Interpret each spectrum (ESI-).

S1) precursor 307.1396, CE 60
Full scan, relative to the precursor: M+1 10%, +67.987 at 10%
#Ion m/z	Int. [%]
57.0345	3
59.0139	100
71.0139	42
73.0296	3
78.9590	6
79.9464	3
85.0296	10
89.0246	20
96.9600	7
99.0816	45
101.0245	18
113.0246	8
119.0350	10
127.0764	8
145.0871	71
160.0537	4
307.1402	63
Composition C13H23O8-; not identified further. Likely class: Fatty Acyls. Confidence 1.00. RT 5.7 min.
Assigned peaks: m/z 307.1402 C13H23O8- (precursor) | m/z 145.0871 C7H13O3- | m/z 127.0764 C7H11O2- | m/z 119.0350 C4H7O4- | m/z 113.0246 C5H5O3- | m/z 101.0245 C4H5O3- | m/z 99.0816 C6H11O- | m/z 89.0246 C3H5O3- | m/z 85.0296 C4H5O2- | m/z 71.0139 C3H3O2- | m/z 59.0139 C2H3O2-

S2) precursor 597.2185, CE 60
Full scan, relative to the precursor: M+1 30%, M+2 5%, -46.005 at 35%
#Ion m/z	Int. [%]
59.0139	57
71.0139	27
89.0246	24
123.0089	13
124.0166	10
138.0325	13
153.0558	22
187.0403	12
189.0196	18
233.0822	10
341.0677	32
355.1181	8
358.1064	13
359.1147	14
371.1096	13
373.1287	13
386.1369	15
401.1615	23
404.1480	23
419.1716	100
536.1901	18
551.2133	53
Composition C28H37O14-; not identified further. Likely class: Lignan glycosides. Confidence 1.00. RT 5.4 min.
Assigned peaks: m/z 551.2133 C27H35O12- (CH2O2 lost) | m/z 536.1901 C26H32O12-• | m/z 419.1716 C22H27O8- | m/z 404.1480 C21H24O8-• | m/z 401.1615 C22H25O7- | m/z 386.1369 C21H22O7-• | m/z 373.1287 C20H21O7- | m/z 359.1147 C19H19O7- | m/z 358.1064 C19H18O7-• | m/z 355.1181 C20H19O6- | m/z 233.0822 C13H13O4- | m/z 187.0403 C11H7O3- | m/z 153.0558 C8H9O3- | m/z 138.0325 C7H6O3-• | m/z 124.0166 C6H4O3-• | m/z 89.0246 C3H5O3- | m/z 71.0139 C3H3O2- | m/z 59.0139 C2H3O2-

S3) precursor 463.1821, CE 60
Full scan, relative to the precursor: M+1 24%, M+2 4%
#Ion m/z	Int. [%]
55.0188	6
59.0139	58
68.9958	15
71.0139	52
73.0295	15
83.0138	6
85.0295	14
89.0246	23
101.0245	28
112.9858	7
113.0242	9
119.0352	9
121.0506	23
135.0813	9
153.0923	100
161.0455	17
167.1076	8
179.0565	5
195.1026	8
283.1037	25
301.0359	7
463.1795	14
C20H31O12-; most likely C20H32O12 as [M-H]-. No structure assigned. Confidence 0.85. RT 5.5 min.
Assigned peaks: m/z 463.1795 C20H31O12- (precursor) | m/z 283.1037 C10H19O9- | m/z 195.1026 C11H15O3- | m/z 179.0565 C6H11O6- | m/z 167.1076 C10H15O2- | m/z 161.0455 C6H9O5- | m/z 153.0923 C9H13O2- | m/z 135.0813 C9H11O- | m/z 121.0506 C4H9O4- | m/z 119.0352 C4H7O4- | m/z 113.0242 C5H5O3- | m/z 101.0245 C4H5O3- | m/z 89.0246 C3H5O3- | m/z 85.0295 C4H5O2- | m/z 83.0138 C4H3O2- | m/z 73.0295 C3H5O2- | m/z 71.0139 C3H3O2- | m/z 59.0139 C2H3O2- | m/z 55.0188 C3H3O-

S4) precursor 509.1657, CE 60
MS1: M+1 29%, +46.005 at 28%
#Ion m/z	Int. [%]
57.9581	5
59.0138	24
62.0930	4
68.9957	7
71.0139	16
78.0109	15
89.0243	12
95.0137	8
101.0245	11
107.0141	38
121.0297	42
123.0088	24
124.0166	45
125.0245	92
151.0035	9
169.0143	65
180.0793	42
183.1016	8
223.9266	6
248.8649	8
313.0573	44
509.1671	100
C24H29O12-; most likely C24H30O12 as [M-H]-. No structure assigned. Confidence 0.98. RT 5.6 min.
Assigned peaks: m/z 509.1671 C24H29O12- (precursor) | m/z 313.0573 C13H13O9- | m/z 180.0793 C10H12O3-• | m/z 169.0143 C7H5O5- | m/z 125.0245 C6H5O3- | m/z 124.0166 C6H4O3-• | m/z 121.0297 C7H5O2- | m/z 101.0245 C4H5O3- | m/z 95.0137 C5H3O2- | m/z 89.0243 C3H5O3- | m/z 71.0139 C3H3O2- | m/z 59.0138 C2H3O2-

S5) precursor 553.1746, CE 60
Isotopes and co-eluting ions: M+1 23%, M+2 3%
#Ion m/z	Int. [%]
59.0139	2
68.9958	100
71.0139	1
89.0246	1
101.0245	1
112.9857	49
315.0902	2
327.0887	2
Composition C20H32F3O14-; not identified further. This ion alone may not settle the call. Confidence 0.97. RT 5.4 min.
Assigned peaks: m/z 112.9857 C2F3O2- | m/z 68.9958 CF3-

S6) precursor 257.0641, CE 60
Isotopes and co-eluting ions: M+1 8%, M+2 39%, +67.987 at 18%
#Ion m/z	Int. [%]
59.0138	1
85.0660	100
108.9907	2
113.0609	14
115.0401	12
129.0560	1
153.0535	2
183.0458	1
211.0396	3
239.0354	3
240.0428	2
C9H14NaO7-; most likely C8H14O5 as [M-H+HCOONa]-. No structure assigned. This ion alone may not settle the call. Confidence 0.92. RT 5.5 min.
Assigned peaks: m/z 115.0401 C5H7O3- | m/z 113.0609 C6H9O2- | m/z 85.0660 C5H9O-

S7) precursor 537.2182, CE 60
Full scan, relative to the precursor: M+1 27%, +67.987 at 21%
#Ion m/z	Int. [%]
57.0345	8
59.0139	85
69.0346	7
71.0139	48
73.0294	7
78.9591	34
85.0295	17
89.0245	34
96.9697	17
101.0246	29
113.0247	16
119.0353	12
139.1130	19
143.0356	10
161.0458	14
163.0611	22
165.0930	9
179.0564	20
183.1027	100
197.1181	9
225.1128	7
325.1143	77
C23H37O14-; most likely C22H36O12 as [M+HCOO]-. No structure assigned. Confidence 0.99. RT 5.6 min.
Assigned peaks: m/z 325.1143 C12H21O10- | m/z 225.1128 C12H17O4- | m/z 197.1181 C11H17O3- | m/z 183.1027 C10H15O3- | m/z 179.0564 C6H11O6- | m/z 165.0930 C10H13O2- | m/z 163.0611 C6H11O5- | m/z 161.0458 C6H9O5- | m/z 143.0356 C6H7O4- | m/z 139.1130 C9H15O- | m/z 119.0353 C4H7O4- | m/z 113.0247 C5H5O3- | m/z 101.0246 C4H5O3- | m/z 89.0245 C3H5O3- | m/z 85.0295 C4H5O2- | m/z 73.0294 C3H5O2- | m/z 71.0139 C3H3O2- | m/z 69.0346 C4H5O- | m/z 59.0139 C2H3O2- | m/z 57.0345 C3H5O-

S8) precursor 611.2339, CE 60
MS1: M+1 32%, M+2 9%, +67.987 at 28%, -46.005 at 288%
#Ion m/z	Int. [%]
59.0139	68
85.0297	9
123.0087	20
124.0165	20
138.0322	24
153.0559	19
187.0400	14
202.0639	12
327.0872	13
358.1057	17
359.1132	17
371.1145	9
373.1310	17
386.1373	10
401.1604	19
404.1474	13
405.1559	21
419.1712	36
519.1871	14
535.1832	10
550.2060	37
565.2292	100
Composition C29H39O14-; not identified further. Confidence 1.00. RT 5.5 min.
Assigned peaks: m/z 565.2292 C28H37O12- (CH2O2 lost) | m/z 550.2060 C27H34O12-• | m/z 535.1832 C26H31O12- (C3H8O2 lost) | m/z 519.1871 C26H31O11- (C3H8O3 lost) | m/z 419.1712 C22H27O8- | m/z 405.1559 C21H25O8- | m/z 404.1474 C21H24O8-• | m/z 401.1604 C22H25O7- | m/z 386.1373 C21H22O7-• | m/z 371.1145 C20H19O7- | m/z 359.1132 C19H19O7- | m/z 358.1057 C19H18O7-• | m/z 327.0872 C18H15O6- | m/z 202.0639 C12H10O3-• | m/z 187.0400 C11H7O3- | m/z 153.0559 C8H9O3- | m/z 138.0322 C7H6O3-• | m/z 124.0165 C6H4O3-• | m/z 85.0297 C4H5O2- | m/z 59.0139 C2H3O2-

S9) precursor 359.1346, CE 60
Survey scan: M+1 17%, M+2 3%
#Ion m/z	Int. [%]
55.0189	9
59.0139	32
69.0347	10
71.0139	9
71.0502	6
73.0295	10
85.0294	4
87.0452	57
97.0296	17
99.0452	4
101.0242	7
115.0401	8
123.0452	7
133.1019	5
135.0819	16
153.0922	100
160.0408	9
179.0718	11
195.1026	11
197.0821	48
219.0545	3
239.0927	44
C16H23O9-; most likely C16H24O9 as [M-H]-. No structure assigned. Confidence 0.98. RT 5.6 min.
Assigned peaks: m/z 239.0927 C12H15O5- | m/z 197.0821 C10H13O4- | m/z 195.1026 C11H15O3- | m/z 179.0718 C10H11O3- | m/z 153.0922 C9H13O2- | m/z 135.0819 C9H11O- | m/z 133.1019 C10H13- | m/z 123.0452 C7H7O2- | m/z 115.0401 C5H7O3- | m/z 101.0242 C4H5O3- | m/z 99.0452 C5H7O2- | m/z 97.0296 C5H5O2- | m/z 87.0452 C4H7O2- | m/z 85.0294 C4H5O2- | m/z 73.0295 C3H5O2- | m/z 71.0502 C4H7O- | m/z 71.0139 C3H3O2- | m/z 69.0347 C4H5O- | m/z 59.0139 C2H3O2- | m/z 55.0189 C3H3O-

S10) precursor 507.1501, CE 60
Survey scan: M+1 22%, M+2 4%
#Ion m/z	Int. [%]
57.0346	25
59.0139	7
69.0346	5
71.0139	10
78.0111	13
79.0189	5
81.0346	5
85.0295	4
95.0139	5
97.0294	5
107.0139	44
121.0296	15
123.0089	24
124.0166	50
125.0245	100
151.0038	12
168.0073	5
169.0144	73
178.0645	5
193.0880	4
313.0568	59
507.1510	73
Composition C24H27O12-; not identified further. Likely class: Organooxygen compounds. Confidence 0.99. RT 5.4 min.
Assigned peaks: m/z 507.1510 C24H27O12- (precursor) | m/z 313.0568 C13H13O9- | m/z 193.0880 C11H13O3- | m/z 169.0144 C7H5O5- | m/z 125.0245 C6H5O3- | m/z 124.0166 C6H4O3-• | m/z 121.0296 C7H5O2- | m/z 97.0294 C5H5O2- | m/z 95.0139 C5H3O2- | m/z 85.0295 C4H5O2- | m/z 81.0346 C5H5O- | m/z 79.0189 C5H3O- | m/z 71.0139 C3H3O2- | m/z 69.0346 C4H5O- | m/z 59.0139 C2H3O2- | m/z 57.0346 C3H5O-

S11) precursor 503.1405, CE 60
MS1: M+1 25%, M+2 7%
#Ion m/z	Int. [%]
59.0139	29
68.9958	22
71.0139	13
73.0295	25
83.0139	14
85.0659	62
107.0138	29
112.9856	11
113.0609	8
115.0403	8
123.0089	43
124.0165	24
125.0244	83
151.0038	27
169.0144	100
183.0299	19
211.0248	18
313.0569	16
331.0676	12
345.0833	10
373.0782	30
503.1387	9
Composition C21H27O14-; not identified further. Confidence 0.99. RT 5.6 min.
Assigned peaks: m/z 503.1387 C21H27O14- (precursor) | m/z 373.0782 C15H17O11- | m/z 345.0833 C14H17O10- | m/z 331.0676 C13H15O10- | m/z 313.0569 C13H13O9- | m/z 211.0248 C9H7O6- | m/z 183.0299 C8H7O5- | m/z 169.0144 C7H5O5- | m/z 125.0244 C6H5O3- | m/z 124.0165 C6H4O3-• | m/z 115.0403 C5H7O3- | m/z 113.0609 C6H9O2- | m/z 85.0659 C5H9O- | m/z 83.0139 C4H3O2- | m/z 73.0295 C3H5O2- | m/z 71.0139 C3H3O2- | m/z 59.0139 C2H3O2-

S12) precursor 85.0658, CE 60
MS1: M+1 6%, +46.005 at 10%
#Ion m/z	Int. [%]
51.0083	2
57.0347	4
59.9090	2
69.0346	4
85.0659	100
C5H9O-; most likely C5H10O as [M-H]-. No structure assigned. Confidence 0.91. RT 5.5 min.
Possible structures for C5H10O [M-H]- (probability): 0.36 PRENOL, CC(C)=CCO | 0.08 2-methylbutanal, CCC(C)C=O | 0.04 1-Penten-3-ol, C=CC(O)CC | 0.52 other
Assigned peaks: m/z 85.0659 C5H9O- (precursor) | m/z 69.0346 C4H5O- (CH4 lost) | m/z 57.0347 C3H5O- (C2H4 lost)

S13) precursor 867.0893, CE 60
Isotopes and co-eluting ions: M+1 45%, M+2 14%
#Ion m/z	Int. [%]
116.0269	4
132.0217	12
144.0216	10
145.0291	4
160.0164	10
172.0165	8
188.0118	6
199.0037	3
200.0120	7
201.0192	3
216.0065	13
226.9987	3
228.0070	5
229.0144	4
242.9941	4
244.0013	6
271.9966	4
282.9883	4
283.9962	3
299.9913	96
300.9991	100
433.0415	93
Composition C38H27O24-; not identified further. Confidence 0.98. RT 5.6 min.
Assigned peaks: m/z 433.0415 C19H13O12- | m/z 145.0291 C9H5O2-

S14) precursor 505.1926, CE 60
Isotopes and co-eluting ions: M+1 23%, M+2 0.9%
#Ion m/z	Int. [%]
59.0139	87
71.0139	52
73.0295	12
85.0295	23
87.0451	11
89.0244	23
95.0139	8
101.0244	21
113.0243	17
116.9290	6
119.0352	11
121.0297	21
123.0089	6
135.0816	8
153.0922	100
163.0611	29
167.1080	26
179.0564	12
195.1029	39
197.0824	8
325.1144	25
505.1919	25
Composition C22H33O13-; not identified further. Confidence 1.00. RT 5.5 min.
Assigned peaks: m/z 505.1919 C22H33O13- (precursor) | m/z 325.1144 C12H21O10- | m/z 197.0824 C10H13O4- | m/z 195.1029 C11H15O3- | m/z 179.0564 C6H11O6- | m/z 167.1080 C10H15O2- | m/z 163.0611 C6H11O5- | m/z 153.0922 C9H13O2- | m/z 135.0816 C9H11O- | m/z 121.0297 C7H5O2- | m/z 119.0352 C4H7O4- | m/z 113.0243 C5H5O3- | m/z 101.0244 C4H5O3- | m/z 95.0139 C5H3O2- | m/z 89.0244 C3H5O3- | m/z 87.0451 C4H7O2- | m/z 85.0295 C4H5O2- | m/z 73.0295 C3H5O2- | m/z 71.0139 C3H3O2- | m/z 59.0139 C2H3O2-

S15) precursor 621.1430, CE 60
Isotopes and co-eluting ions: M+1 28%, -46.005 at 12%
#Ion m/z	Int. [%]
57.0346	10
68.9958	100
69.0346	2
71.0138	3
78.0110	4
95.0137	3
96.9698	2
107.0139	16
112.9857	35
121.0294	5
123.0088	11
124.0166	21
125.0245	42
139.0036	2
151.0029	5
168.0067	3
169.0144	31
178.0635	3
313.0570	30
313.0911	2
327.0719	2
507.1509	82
Composition C26H28F3O14-; not identified further. This ion alone may not settle the call. Confidence 0.97. RT 5.5 min.
Assigned peaks: m/z 169.0144 C7H5O5- | m/z 125.0245 C6H5O3- | m/z 124.0166 C6H4O3-• | m/z 121.0294 C7H5O2- | m/z 112.9857 C2F3O2- | m/z 68.9958 CF3- | m/z 57.0346 C3H5O-

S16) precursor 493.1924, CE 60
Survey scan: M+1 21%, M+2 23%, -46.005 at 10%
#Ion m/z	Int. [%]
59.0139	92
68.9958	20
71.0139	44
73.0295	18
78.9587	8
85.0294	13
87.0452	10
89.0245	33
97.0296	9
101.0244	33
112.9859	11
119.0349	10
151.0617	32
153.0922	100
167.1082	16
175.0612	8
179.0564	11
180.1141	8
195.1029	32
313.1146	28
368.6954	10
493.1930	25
Tentative composition C21H33O13-. Confidence 0.89. RT 5.5 min.
Assigned peaks: m/z 493.1930 C21H33O13- (precursor) | m/z 313.1146 C11H21O10- | m/z 195.1029 C11H15O3- | m/z 179.0564 C6H11O6- | m/z 175.0612 C7H11O5- | m/z 167.1082 C10H15O2- | m/z 153.0922 C9H13O2- | m/z 151.0617 C5H11O5- | m/z 119.0349 C4H7O4- | m/z 101.0244 C4H5O3- | m/z 97.0296 C5H5O2- | m/z 89.0245 C3H5O3- | m/z 87.0452 C4H7O2- | m/z 85.0294 C4H5O2- | m/z 73.0295 C3H5O2- | m/z 71.0139 C3H3O2- | m/z 59.0139 C2H3O2-

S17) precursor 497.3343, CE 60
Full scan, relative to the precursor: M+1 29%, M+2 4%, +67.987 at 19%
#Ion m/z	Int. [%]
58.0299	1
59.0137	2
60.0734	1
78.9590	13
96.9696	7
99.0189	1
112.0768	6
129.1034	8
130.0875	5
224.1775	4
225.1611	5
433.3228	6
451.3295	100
Composition C25H45N4O6-; not identified further. Confidence 0.96. RT 5.6 min.
Assigned peaks: m/z 451.3295 C24H43N4O4- (CH2O2 lost) | m/z 225.1611 C12H21N2O2- | m/z 224.1775 C12H22N3O- | m/z 130.0875 C6H12NO2- | m/z 129.1034 C6H13N2O- | m/z 112.0768 C6H10NO-

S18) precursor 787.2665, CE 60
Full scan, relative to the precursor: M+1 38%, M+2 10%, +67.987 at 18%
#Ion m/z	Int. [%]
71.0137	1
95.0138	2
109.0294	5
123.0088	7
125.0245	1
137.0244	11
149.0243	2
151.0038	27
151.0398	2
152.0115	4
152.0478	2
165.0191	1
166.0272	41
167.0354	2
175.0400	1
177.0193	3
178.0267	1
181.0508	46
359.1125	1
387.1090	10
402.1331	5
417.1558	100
Putatively Eleutheroside E (C34H46O18, [M+HCOO]-): COc1cc(C2OCC3C(c4cc(OC)c(OC5OC(CO)C(O)C(O)C5O)c(OC)c4)OCC23)cc(OC)c1OC1OC(CO)C(O)C(O)C1O No standard was run, so an isomer is possible. (Lignans, neolignans and related compounds > Lignan glycosides). RT 5.4 min.
Assigned peaks: m/z 417.1558 C22H25O8- | m/z 387.1090 C20H19O8- | m/z 181.0508 C9H9O4- | m/z 177.0193 C9H5O4- | m/z 175.0400 C10H7O3- | m/z 167.0354 C8H7O4- | m/z 166.0272 C8H6O4-• | m/z 151.0398 C8H7O3- | m/z 137.0244 C7H5O3- | m/z 109.0294 C6H5O2-

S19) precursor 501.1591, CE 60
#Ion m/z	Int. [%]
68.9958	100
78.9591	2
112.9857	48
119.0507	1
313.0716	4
Composition C20H28F3O11-; not identified further. This ion alone may not settle the call. Confidence 0.96. RT 5.4 min.
Assigned peaks: m/z 112.9857 C2F3O2- | m/z 68.9958 CF3-

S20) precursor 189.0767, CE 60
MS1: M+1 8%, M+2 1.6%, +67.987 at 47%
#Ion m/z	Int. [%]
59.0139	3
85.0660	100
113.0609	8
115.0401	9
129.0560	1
C8H13O5-; most likely C8H14O5 as [M-H]-. No structure assigned. Confidence 0.99. RT 5.4 min.
Possible structures for C8H14O5 [M-H]- (probability): 0.26 3-hydroxy-3-methoxycarbonyl-4-methylpentanoic acid, COC(=O)C(O)(CC(=O)O)C(C)C | 0.04 COC(=O)CC(O)(C(=O)O)C(C)C (in silico) | 0.03 CCCC(O)(CC(=O)O)C(=O)OC (in silico) | 0.67 other
Assigned peaks: m/z 115.0401 C5H7O3- (C3H6O2 lost) | m/z 113.0609 C6H9O2- (C2H4O3 lost) | m/z 85.0660 C5H9O-

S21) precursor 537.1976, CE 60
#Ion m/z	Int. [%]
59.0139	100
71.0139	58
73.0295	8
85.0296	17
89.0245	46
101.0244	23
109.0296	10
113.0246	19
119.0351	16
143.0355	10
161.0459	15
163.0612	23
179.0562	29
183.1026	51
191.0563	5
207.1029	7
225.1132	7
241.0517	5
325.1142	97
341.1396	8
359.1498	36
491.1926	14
Composition C26H33O12-; not identified further. Confidence 0.95. RT 5.6 min.
Assigned peaks: m/z 491.1926 C25H31O10- (CH2O2 lost) | m/z 359.1498 C20H23O6- | m/z 341.1396 C20H21O5- | m/z 325.1142 C12H21O10- | m/z 241.0517 C14H9O4- | m/z 225.1132 C12H17O4- | m/z 207.1029 C12H15O3- | m/z 191.0563 C7H11O6- | m/z 183.1026 C10H15O3- | m/z 179.0562 C6H11O6- | m/z 163.0612 C6H11O5- | m/z 161.0459 C6H9O5- | m/z 143.0355 C6H7O4- | m/z 119.0351 C4H7O4- | m/z 113.0246 C5H5O3- | m/z 109.0296 C6H5O2- | m/z 101.0244 C4H5O3- | m/z 89.0245 C3H5O3- | m/z 85.0296 C4H5O2- | m/z 73.0295 C3H5O2- | m/z 71.0139 C3H3O2- | m/z 59.0139 C2H3O2-

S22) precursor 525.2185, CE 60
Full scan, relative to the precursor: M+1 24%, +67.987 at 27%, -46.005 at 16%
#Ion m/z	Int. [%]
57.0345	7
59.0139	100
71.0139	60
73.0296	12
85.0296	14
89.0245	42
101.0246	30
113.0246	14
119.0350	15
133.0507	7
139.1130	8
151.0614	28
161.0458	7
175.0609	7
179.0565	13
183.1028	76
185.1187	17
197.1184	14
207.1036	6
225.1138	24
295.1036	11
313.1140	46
Composition C22H37O14-; not identified further. Confidence 1.00. RT 5.6 min.
Assigned peaks: m/z 313.1140 C11H21O10- | m/z 295.1036 C11H19O9- | m/z 225.1138 C12H17O4- | m/z 207.1036 C12H15O3- | m/z 197.1184 C11H17O3- | m/z 185.1187 C10H17O3- | m/z 183.1028 C10H15O3- | m/z 179.0565 C6H11O6- | m/z 175.0609 C7H11O5- | m/z 161.0458 C6H9O5- | m/z 151.0614 C5H11O5- | m/z 139.1130 C9H15O- | m/z 133.0507 C5H9O4- | m/z 119.0350 C4H7O4- | m/z 113.0246 C5H5O3- | m/z 101.0246 C4H5O3- | m/z 89.0245 C3H5O3- | m/z 85.0296 C4H5O2- | m/z 73.0296 C3H5O2- | m/z 71.0139 C3H3O2- | m/z 59.0139 C2H3O2- | m/z 57.0345 C3H5O-

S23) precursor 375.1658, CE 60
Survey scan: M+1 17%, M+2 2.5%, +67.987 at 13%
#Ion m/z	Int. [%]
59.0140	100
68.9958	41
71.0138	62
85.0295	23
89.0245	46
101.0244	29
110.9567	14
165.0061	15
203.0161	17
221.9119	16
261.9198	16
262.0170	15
Composition C17H27O9-; not identified further. Confidence 1.00. RT 5.4 min.
Assigned peaks: m/z 101.0244 C4H5O3- | m/z 89.0245 C3H5O3- | m/z 85.0295 C4H5O2- | m/z 71.0138 C3H3O2- | m/z 59.0140 C2H3O2-

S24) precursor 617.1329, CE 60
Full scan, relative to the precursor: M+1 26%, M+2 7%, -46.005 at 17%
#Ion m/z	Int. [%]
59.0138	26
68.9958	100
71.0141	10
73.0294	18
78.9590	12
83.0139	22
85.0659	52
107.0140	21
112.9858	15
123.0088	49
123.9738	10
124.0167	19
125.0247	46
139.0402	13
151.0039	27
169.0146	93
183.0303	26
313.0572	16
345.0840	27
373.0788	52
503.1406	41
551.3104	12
Composition C23H28F3O16-; not identified further. This ion alone may not settle the call. Confidence 0.97. RT 5.7 min.
Assigned peaks: m/z 345.0840 C11H18FO11- | m/z 139.0402 C7H7O3- | m/z 124.0167 C6H4O3-• | m/z 112.9858 C2F3O2- | m/z 85.0659 C5H9O- | m/z 83.0139 C4H3O2- | m/z 73.0294 C3H5O2- | m/z 71.0141 C3H3O2- | m/z 68.9958 CF3- | m/z 59.0138 C2H3O2-

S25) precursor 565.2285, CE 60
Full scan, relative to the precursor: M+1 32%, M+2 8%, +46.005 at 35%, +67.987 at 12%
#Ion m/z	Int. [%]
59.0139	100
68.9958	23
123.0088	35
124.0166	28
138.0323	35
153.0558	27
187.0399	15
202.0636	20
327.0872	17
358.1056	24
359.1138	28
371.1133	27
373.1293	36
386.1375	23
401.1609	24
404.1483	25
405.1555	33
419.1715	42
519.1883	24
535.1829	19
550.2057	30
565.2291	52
Composition C28H37O12-; not identified further. Confidence 1.00. RT 5.5 min.
Assigned peaks: m/z 565.2291 C28H37O12- (precursor) | m/z 550.2057 C27H34O12-• | m/z 535.1829 C26H31O12- (C2H6 lost) | m/z 519.1883 C26H31O11- (C2H6O lost) | m/z 419.1715 C22H27O8- | m/z 405.1555 C21H25O8- | m/z 404.1483 C21H24O8-• | m/z 401.1609 C22H25O7- | m/z 386.1375 C21H22O7-• | m/z 373.1293 C20H21O7- | m/z 371.1133 C20H19O7- | m/z 359.1138 C19H19O7- | m/z 358.1056 C19H18O7-• | m/z 327.0872 C18H15O6- | m/z 202.0636 C12H10O3-• | m/z 187.0399 C11H7O3- | m/z 153.0558 C8H9O3- | m/z 138.0323 C7H6O3-• | m/z 124.0166 C6H4O3-• | m/z 59.0139 C2H3O2-

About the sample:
Source: Quercus ilex
MS platform: Thermo Q Exactive Orbitrap
Preparation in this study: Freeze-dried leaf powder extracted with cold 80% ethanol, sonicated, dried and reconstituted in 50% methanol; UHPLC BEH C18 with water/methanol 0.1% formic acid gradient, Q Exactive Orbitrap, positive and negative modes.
Study design: Holm oak seedlings from two populations were either kept well watered and uninoculated or exposed to combined stress (Phytophthora cinnamomi inoculation plus withheld water). Leaf metabolomes were compared on day 12 to find pathways tied to pathogen and drought response.
Material: leaf
Time: day 12
Method: negative mode
Treatment: control (watered, not inoculated)
Study: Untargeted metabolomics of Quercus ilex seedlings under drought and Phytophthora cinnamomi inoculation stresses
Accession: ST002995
